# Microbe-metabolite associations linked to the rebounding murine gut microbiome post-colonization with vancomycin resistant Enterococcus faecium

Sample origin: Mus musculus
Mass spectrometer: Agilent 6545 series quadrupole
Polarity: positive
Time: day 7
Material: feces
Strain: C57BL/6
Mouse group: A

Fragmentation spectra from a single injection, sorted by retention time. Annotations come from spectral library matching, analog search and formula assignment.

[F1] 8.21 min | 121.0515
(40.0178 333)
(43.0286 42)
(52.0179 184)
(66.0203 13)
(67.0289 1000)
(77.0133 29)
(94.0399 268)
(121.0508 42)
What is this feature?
Putatively Purine (C5H4N4, [M+H]+): c1ncc2nc[nH]c2n1 A positional isomer or stereoisomer could give the same spectrum. (Organoheterocyclic compounds / Imidazopyrimidines).
Peak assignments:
  40.0178: C2H2N+ loss of C3H3N3
  52.0179: C3H2N+ loss of C2H3N3
  67.0289: C3H3N2+ loss of C2H2N2
  94.0399: C4H4N3+ loss of HCN
  121.0508: precursor

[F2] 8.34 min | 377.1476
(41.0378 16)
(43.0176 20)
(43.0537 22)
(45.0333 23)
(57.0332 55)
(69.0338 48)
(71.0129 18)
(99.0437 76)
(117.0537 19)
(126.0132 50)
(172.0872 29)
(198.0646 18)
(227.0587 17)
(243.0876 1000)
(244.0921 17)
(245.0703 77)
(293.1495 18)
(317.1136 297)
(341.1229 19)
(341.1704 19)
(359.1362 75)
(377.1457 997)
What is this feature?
[M+H]+ of C17H20N4O6. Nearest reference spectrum Riboflavin, Cc1cc2nc3c(=O)[nH]c(=O)nc-3n(CC(O)C(O)C(O)CO)c2cc1C; the fit is partial, so an isomer is as likely. Class: Organoheterocyclic compounds > Pteridines and derivatives.
Peak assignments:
  57.0332: C3H5O+
  69.0338: C4H5O+
  71.0129: C3H3O2+
  99.0437: C5H7O2+
  117.0537: C5H9O3+
  172.0872: C10H10N3+
  243.0876: C12H11N4O2+ loss of C5H10O4
  341.1229: C17H17N4O4+ loss of 2 H2O
  377.1457: precursor

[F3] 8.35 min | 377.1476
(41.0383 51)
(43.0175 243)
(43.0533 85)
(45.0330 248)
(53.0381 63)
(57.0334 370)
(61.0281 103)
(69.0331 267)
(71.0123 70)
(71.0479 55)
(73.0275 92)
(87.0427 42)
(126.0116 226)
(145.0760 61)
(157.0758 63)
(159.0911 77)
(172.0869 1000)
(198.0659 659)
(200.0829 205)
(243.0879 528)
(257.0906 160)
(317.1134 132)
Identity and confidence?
[M+H]+ of Riboflavin (C17H20N4O6); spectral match. Cc1cc2nc3c(=O)[nH]c(=O)nc-3n(CC(O)C(O)C(O)CO)c2cc1C. Belongs to Organoheterocyclic compounds > Pteridines and derivatives.
Peak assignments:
  41.0383: C3H5+
  43.0175: C2H3O+
  43.0533: C3H7+
  45.0330: C2H5O+
  53.0381: C4H5+
  57.0334: C3H5O+
  61.0281: C2H5O2+
  69.0331: C4H5O+
  71.0123: C3H3O2+
  73.0275: C3H5O2+
  145.0760: C9H9N2+
  157.0758: C10H9N2+
  159.0911: C10H11N2+
  172.0869: C10H10N3+
  198.0659: C11H8N3O+ loss of C6H13NO5
  200.0829: C13H12O2+•
  243.0879: C12H11N4O2+ loss of C5H10O4

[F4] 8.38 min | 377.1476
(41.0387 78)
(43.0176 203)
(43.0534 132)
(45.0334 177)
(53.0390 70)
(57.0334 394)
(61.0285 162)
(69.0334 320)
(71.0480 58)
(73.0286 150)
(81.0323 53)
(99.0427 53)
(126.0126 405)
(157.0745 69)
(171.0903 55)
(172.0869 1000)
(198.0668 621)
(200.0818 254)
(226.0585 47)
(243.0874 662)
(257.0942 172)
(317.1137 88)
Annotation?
Level 3: C17H20N4O6 | [M+H]+ | Riboflavin or isomer | Cc1cc2nc3c(=O)[nH]c(=O)nc-3n(CC(O)C(O)C(O)CO)c2cc1C. (Organoheterocyclic compounds > Pteridines and derivatives).
Peak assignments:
  41.0387: C3H5+
  43.0176: C2H3O+
  43.0534: C3H7+
  45.0334: C2H5O+
  53.0390: C4H5+
  57.0334: C3H5O+
  61.0285: C2H5O2+
  69.0334: C4H5O+
  73.0286: C3H5O2+
  172.0869: C10H10N3+
  200.0818: C11H10N3O+ loss of C6H11NO5
  243.0874: C12H11N4O2+ loss of C5H10O4

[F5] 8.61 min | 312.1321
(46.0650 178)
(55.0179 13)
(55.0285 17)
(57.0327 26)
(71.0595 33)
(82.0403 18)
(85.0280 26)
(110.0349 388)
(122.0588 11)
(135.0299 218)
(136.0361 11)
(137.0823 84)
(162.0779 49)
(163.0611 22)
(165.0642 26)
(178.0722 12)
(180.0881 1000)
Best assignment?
[M+H]+, C12H17N5O5, CN(C)c1nc(O)c2ncn(C3OC(CO)C(O)C3O)c2n1, N2,N2-Dimethylguanosine [level 2]. Belongs to Purine nucleosides.
Peak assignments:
  46.0650: C2H8N+
  55.0285: C2H3N2+
  57.0327: C3H5O+
  71.0595: C3H7N2+
  82.0403: C3H4N3+
  110.0349: C4H4N3O+
  135.0299: C5H3N4O+ loss of C7H15NO4
  137.0823: C6H9N4+ loss of C6H9NO5
  162.0779: C7H8N5+ loss of C5H10O5
  163.0611: C7H7N4O+ loss of C5H11NO4
  180.0881: C7H10N5O+ loss of C5H8O4

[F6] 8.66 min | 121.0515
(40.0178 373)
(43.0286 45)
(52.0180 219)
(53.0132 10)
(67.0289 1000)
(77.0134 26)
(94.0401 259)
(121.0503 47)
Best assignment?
C5H4N4, seen as [M+H]+. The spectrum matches Purine, c1ncc2nc[nH]c2n1 (MSI level 2). Regioisomers cannot be ruled out by MS2. Belongs to Organoheterocyclic compounds > Imidazopyrimidines.
Peak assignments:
  40.0178: C2H2N+ loss of C3H3N3
  52.0180: C3H2N+ loss of C2H3N3
  67.0289: C3H3N2+ loss of C2H2N2
  94.0401: C4H4N3+ loss of HCN
  121.0503: precursor

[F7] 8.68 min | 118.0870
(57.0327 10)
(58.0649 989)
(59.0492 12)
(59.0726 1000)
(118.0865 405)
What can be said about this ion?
Composition C5H12NO2+; not identified further. Class: Carboxylic acids and derivatives.
Peak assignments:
  58.0649: C3H8N+ loss of C2H4O2
  118.0865: precursor

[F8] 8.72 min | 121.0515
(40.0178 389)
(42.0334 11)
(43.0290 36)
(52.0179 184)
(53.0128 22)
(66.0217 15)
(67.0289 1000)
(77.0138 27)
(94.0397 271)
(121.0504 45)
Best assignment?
Putatively Purine (C5H4N4, [M+H]+): c1ncc2nc[nH]c2n1 No standard was run, so an isomer is possible. Belongs to Organoheterocyclic compounds > Imidazopyrimidines.
Peak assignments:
  40.0178: C2H2N+ loss of C3H3N3
  52.0179: C3H2N+ loss of C2H3N3
  67.0289: C3H3N2+ loss of C2H2N2
  94.0397: C4H4N3+ loss of HCN
  121.0504: precursor

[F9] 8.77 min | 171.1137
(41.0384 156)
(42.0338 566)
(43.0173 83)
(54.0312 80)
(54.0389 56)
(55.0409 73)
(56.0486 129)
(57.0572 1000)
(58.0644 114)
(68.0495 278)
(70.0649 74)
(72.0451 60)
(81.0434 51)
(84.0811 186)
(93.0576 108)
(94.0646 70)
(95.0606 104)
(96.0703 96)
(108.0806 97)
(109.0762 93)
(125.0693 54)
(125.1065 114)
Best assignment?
Likely formula C8H14N2O2 ([M+H]+, ion C8H15N2O2+).
Peak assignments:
  41.0384: C3H5+ loss of C5H10N2O2
  42.0338: C2H4N+ loss of C6H11NO2
  43.0173: C2H3O+ loss of C6H12N2O
  56.0486: C3H6N+ loss of C5H9NO2
  58.0644: C3H8N+ loss of C5H7NO2
  68.0495: C4H6N+ loss of C4H9NO2
  70.0649: C4H8N+ loss of C4H7NO2
  72.0451: C3H6NO+ loss of C5H9NO
  84.0811: C5H10N+ loss of C3H5NO2
  93.0576: C6H7N+•
  94.0646: C6H8N+ loss of C2H7NO2
  95.0606: C5H7N2+ loss of C3H8O2
  108.0806: C7H10N+ loss of CH5NO2
  109.0762: C6H9N2+ loss of C2H6O2
  125.1065: C7H13N2+ loss of CH2O2

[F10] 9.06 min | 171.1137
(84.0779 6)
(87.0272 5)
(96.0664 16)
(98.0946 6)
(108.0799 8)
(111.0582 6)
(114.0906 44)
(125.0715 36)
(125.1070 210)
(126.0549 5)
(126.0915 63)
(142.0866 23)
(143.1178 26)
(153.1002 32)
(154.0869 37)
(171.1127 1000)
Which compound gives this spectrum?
Composition C8H15N2O2+; not identified further.
Candidates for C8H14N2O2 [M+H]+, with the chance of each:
  1,5-diazecane-2,6-dione, O=C1CCCCNC(=O)CCN1 10%
  something else 90%
Peak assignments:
  114.0906: C6H12NO+ loss of C2H3NO
  125.0715: C6H9N2O+ loss of C2H6O
  125.1070: C7H13N2+ loss of CH2O2
  126.0915: C7H12NO+ loss of CH3NO
  142.0866: C7H12NO2+ loss of CH3N
  143.1178: C7H15N2O+ loss of CO
  154.0869: C8H12NO2+ loss of NH3
  171.1127: precursor

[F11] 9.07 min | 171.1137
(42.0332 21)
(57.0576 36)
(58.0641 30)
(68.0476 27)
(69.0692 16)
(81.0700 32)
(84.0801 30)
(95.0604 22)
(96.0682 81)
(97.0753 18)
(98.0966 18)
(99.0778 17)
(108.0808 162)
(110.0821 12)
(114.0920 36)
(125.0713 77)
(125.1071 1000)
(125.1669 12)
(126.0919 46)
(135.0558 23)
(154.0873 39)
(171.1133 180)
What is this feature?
Likely formula C8H14N2O2 ([M+H]+, ion C8H15N2O2+). Class: Carboxylic acids and derivatives.
Peak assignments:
  108.0808: C7H10N+ loss of CH5NO2
  125.0713: C6H9N2O+ loss of C2H6O
  125.1071: C7H13N2+ loss of CH2O2
  126.0919: C7H12NO+ loss of CH3NO
  171.1133: precursor

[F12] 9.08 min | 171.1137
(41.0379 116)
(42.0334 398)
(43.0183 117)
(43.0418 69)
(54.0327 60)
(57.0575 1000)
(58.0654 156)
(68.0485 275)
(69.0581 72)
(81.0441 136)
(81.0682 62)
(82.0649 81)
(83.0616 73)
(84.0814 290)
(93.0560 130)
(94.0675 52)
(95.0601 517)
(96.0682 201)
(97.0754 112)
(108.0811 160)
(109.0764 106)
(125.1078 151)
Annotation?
Likely formula C8H14N2O2 ([M+H]+, ion C8H15N2O2+).
Peak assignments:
  41.0379: C3H5+ loss of C5H10N2O2
  42.0334: C2H4N+ loss of C6H11NO2
  43.0183: C2H3O+ loss of C6H12N2O
  58.0654: C3H8N+ loss of C5H7NO2
  68.0485: C4H6N+ loss of C4H9NO2
  81.0441: C4H5N2+ loss of C4H10O2
  82.0649: C5H8N+ loss of C3H7NO2
  84.0814: C5H10N+ loss of C3H5NO2
  95.0601: C5H7N2+ loss of C3H8O2
  97.0754: C5H9N2+ loss of C3H6O2
  108.0811: C7H10N+ loss of CH5NO2
  109.0764: C6H9N2+ loss of C2H6O2
  125.1078: C7H13N2+ loss of CH2O2

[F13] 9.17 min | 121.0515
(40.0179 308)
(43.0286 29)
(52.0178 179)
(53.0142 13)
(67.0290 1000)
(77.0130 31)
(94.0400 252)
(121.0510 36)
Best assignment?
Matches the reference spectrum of Purine. Formula C5H4N4, ion [M+H]+, structure c1ncc2nc[nH]c2n1. Regioisomers cannot be ruled out by MS2. Class: Imidazopyrimidines.
Peak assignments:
  40.0179: C2H2N+ loss of C3H3N3
  52.0178: C3H2N+ loss of C2H3N3
  67.0290: C3H3N2+ loss of C2H2N2
  94.0400: C4H4N3+ loss of HCN
  121.0510: precursor

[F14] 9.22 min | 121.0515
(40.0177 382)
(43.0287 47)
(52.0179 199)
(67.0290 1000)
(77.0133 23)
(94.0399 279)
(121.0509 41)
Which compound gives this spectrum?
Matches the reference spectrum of Purine. Formula C5H4N4, ion [M+H]+, structure c1ncc2nc[nH]c2n1. Belongs to Organoheterocyclic compounds / Imidazopyrimidines.
Peak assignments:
  40.0177: C2H2N+ loss of C3H3N3
  52.0179: C3H2N+ loss of C2H3N3
  67.0290: C3H3N2+ loss of C2H2N2
  94.0399: C4H4N3+ loss of HCN
  121.0509: precursor

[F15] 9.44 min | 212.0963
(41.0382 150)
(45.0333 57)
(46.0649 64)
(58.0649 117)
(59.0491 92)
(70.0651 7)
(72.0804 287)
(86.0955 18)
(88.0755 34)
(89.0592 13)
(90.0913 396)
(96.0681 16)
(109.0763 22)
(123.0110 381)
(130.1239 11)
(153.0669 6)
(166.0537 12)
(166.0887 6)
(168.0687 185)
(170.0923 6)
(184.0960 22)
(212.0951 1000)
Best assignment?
Composition C7H18NO4S+; not identified further. Class: Organic sulfonic acids and derivatives.
Candidates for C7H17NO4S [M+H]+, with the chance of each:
  C[N+](C)(CCO)CCCS(=O)(=O)[O-] 30%
  something else 70%
Peak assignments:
  41.0382: C3H5+ loss of C4H13NO4S
  45.0333: C2H5O+ loss of C5H13NO3S
  46.0649: C2H8N+ loss of C5H10O4S
  58.0649: C3H8N+ loss of C4H10O4S
  59.0491: C3H7O+ loss of C4H11NO3S
  72.0804: C4H10N+ loss of C3H8O4S
  86.0955: C5H12N+ loss of C2H6O4S
  88.0755: C4H10NO+ loss of C3H8O3S
  90.0913: C4H12NO+ loss of C3H6O3S
  123.0110: C3H7O3S+ loss of C4H11NO
  168.0687: C5H14NO3S+ loss of C2H4O
  212.0951: precursor

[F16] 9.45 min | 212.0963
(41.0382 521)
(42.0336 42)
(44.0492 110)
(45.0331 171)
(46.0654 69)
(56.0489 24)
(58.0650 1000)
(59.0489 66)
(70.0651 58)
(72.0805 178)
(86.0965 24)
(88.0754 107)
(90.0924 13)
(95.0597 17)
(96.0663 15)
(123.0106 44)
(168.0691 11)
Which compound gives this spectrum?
Composition C7H18NO4S+; not identified further. Class: Organic sulfonic acids and derivatives.
Peak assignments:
  41.0382: C3H5+ loss of C4H13NO4S
  42.0336: C2H4N+ loss of C5H14O4S
  44.0492: C2H6N+ loss of C5H12O4S
  45.0331: C2H5O+ loss of C5H13NO3S
  46.0654: C2H8N+ loss of C5H10O4S
  58.0650: C3H8N+ loss of C4H10O4S
  59.0489: C3H7O+ loss of C4H11NO3S
  70.0651: C4H8N+ loss of C3H10O4S
  72.0805: C4H10N+ loss of C3H8O4S
  88.0754: C4H10NO+ loss of C3H8O3S
  123.0106: C3H7O3S+ loss of C4H11NO

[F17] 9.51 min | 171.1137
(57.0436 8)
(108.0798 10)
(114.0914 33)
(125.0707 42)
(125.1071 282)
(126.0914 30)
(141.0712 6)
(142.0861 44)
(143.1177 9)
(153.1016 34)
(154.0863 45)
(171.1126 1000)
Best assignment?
Composition C8H15N2O2+; not identified further. Class: Carboxylic acids and derivatives.
Candidates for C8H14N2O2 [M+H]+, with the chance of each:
  O=C(O)C1CC2CCCNC2N1 8%
  O=C(O)C1CN2CCCC2CN1 3%
  something else 89%
Peak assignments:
  114.0914: C6H12NO+ loss of C2H3NO
  125.0707: C6H9N2O+ loss of C2H6O
  125.1071: C7H13N2+ loss of CH2O2
  126.0914: C7H12NO+ loss of CH3NO
  142.0861: C7H12NO2+ loss of CH3N
  153.1016: C8H13N2O+ loss of H2O
  154.0863: C8H12NO2+ loss of NH3
  171.1126: precursor

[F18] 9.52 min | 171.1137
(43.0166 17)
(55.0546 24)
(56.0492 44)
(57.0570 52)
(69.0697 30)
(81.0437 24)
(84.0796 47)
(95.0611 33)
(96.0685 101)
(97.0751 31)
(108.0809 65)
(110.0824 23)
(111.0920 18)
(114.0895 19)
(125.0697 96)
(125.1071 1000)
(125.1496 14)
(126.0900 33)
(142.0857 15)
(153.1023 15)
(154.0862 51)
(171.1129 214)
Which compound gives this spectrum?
Likely formula C8H14N2O2 ([M+H]+, ion C8H15N2O2+). Class: Carboxylic acids and derivatives.
Peak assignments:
  56.0492: C3H6N+ loss of C5H9NO2
  108.0809: C7H10N+ loss of CH5NO2
  125.1071: C7H13N2+ loss of CH2O2
  154.0862: C8H12NO2+ loss of NH3
  171.1129: precursor

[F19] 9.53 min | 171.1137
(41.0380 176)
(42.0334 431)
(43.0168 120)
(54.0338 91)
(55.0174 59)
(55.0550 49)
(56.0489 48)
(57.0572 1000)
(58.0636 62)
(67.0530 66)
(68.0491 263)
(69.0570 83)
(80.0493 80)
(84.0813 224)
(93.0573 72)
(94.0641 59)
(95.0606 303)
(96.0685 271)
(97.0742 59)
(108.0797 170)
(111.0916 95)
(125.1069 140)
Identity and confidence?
Likely formula C8H14N2O2 ([M+H]+, ion C8H15N2O2+).
Peak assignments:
  41.0380: C3H5+ loss of C5H10N2O2
  42.0334: C2H4N+ loss of C6H11NO2
  43.0168: C2H3O+ loss of C6H12N2O
  54.0338: C3H4N+ loss of C5H11NO2
  55.0174: C3H3O+ loss of C5H12N2O
  55.0550: C4H7+ loss of C4H8N2O2
  56.0489: C3H6N+ loss of C5H9NO2
  68.0491: C4H6N+ loss of C4H9NO2
  80.0493: C5H6N+ loss of C3H9NO2
  84.0813: C5H10N+ loss of C3H5NO2
  94.0641: C6H8N+ loss of C2H7NO2
  95.0606: C5H7N2+ loss of C3H8O2
  108.0797: C7H10N+ loss of CH5NO2
  111.0916: C6H11N2+ loss of C2H4O2
  125.1069: C7H13N2+ loss of CH2O2

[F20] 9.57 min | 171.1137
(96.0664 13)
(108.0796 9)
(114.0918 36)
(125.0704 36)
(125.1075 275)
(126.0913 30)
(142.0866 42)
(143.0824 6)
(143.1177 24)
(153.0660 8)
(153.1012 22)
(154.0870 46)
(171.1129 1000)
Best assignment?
Composition C8H15N2O2+; not identified further. Class: Carboxylic acids and derivatives.
Candidates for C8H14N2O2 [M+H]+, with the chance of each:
  O=C(O)C1CC2CCCNC2N1 8%
  O=C(O)C1CN2CCCC2CN1 3%
  something else 89%
Peak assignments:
  114.0918: C6H12NO+ loss of C2H3NO
  125.0704: C6H9N2O+ loss of C2H6O
  125.1075: C7H13N2+ loss of CH2O2
  126.0913: C7H12NO+ loss of CH3NO
  142.0866: C7H12NO2+ loss of CH3N
  143.1177: C7H15N2O+ loss of CO
  153.1012: C8H13N2O+ loss of H2O
  171.1129: precursor

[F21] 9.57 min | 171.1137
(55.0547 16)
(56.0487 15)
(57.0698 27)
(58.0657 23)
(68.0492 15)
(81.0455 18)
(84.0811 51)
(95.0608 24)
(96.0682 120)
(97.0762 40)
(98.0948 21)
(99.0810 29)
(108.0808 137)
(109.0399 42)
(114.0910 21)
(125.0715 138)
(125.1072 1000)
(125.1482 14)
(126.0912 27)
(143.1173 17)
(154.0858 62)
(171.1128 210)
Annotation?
Likely formula C8H14N2O2 ([M+H]+, ion C8H15N2O2+). Class: Carboxylic acids and derivatives.
Peak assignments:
  84.0811: C5H10N+ loss of C3H5NO2
  97.0762: C5H9N2+ loss of C3H6O2
  108.0808: C7H10N+ loss of CH5NO2
  109.0399: C5H5N2O+ loss of C3H10O
  125.0715: C6H9N2O+ loss of C2H6O
  125.1072: C7H13N2+ loss of CH2O2
  154.0858: C8H12NO2+ loss of NH3
  171.1128: precursor

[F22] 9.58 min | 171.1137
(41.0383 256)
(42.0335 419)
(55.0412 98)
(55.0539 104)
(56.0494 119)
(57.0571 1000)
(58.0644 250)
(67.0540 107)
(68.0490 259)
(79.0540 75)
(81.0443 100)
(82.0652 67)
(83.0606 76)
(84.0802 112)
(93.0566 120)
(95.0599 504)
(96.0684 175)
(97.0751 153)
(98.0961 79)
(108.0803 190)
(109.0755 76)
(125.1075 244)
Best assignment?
Likely formula C8H14N2O2 ([M+H]+, ion C8H15N2O2+).
Peak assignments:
  41.0383: C3H5+ loss of C5H10N2O2
  42.0335: C2H4N+ loss of C6H11NO2
  55.0539: C4H7+ loss of C4H8N2O2
  56.0494: C3H6N+ loss of C5H9NO2
  58.0644: C3H8N+ loss of C5H7NO2
  67.0540: C5H7+ loss of C3H8N2O2
  68.0490: C4H6N+ loss of C4H9NO2
  79.0540: C6H7+ loss of C2H8N2O2
  81.0443: C4H5N2+ loss of C4H10O2
  82.0652: C5H8N+ loss of C3H7NO2
  83.0606: C4H7N2+ loss of C4H8O2
  84.0802: C5H10N+ loss of C3H5NO2
  93.0566: C6H7N+•
  95.0599: C5H7N2+ loss of C3H8O2
  97.0751: C5H9N2+ loss of C3H6O2
  98.0961: C6H12N+ loss of C2H3NO2
  108.0803: C7H10N+ loss of CH5NO2
  109.0755: C6H9N2+ loss of C2H6O2
  125.1075: C7H13N2+ loss of CH2O2

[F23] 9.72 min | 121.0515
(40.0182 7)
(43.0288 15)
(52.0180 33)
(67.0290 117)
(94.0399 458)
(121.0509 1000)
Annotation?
Putatively Purine (C5H4N4, [M+H]+): c1ncc2nc[nH]c2n1. (Organoheterocyclic compounds > Imidazopyrimidines).
Peak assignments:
  40.0182: C2H2N+ loss of C3H3N3
  52.0180: C3H2N+ loss of C2H3N3
  67.0290: C3H3N2+ loss of C2H2N2
  94.0399: C4H4N3+ loss of HCN
  121.0509: precursor

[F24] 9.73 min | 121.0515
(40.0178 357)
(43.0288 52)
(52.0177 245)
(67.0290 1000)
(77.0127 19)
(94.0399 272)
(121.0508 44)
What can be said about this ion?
C5H4N4, seen as [M+H]+. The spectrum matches Purine, n1cnc2[nH]cnc2c1 (MSI level 2). Isomers are not excluded. Class: Imidazopyrimidines.
Peak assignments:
  40.0178: C2H2N+ loss of C3H3N3
  52.0177: C3H2N+ loss of C2H3N3
  67.0290: C3H3N2+ loss of C2H2N2
  94.0399: C4H4N3+ loss of HCN
  121.0508: precursor

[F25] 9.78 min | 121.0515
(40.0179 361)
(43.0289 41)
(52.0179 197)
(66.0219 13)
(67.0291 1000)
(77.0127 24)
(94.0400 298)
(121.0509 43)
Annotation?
Level 2: Purine | C5H4N4 | [M+H]+ | c1ncnc2[nH]cnc12 Isomers are not excluded. Belongs to Organoheterocyclic compounds / Imidazopyrimidines.
Peak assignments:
  40.0179: C2H2N+ loss of C3H3N3
  52.0179: C3H2N+ loss of C2H3N3
  67.0291: C3H3N2+ loss of C2H2N2
  94.0400: C4H4N3+ loss of HCN
  121.0509: precursor
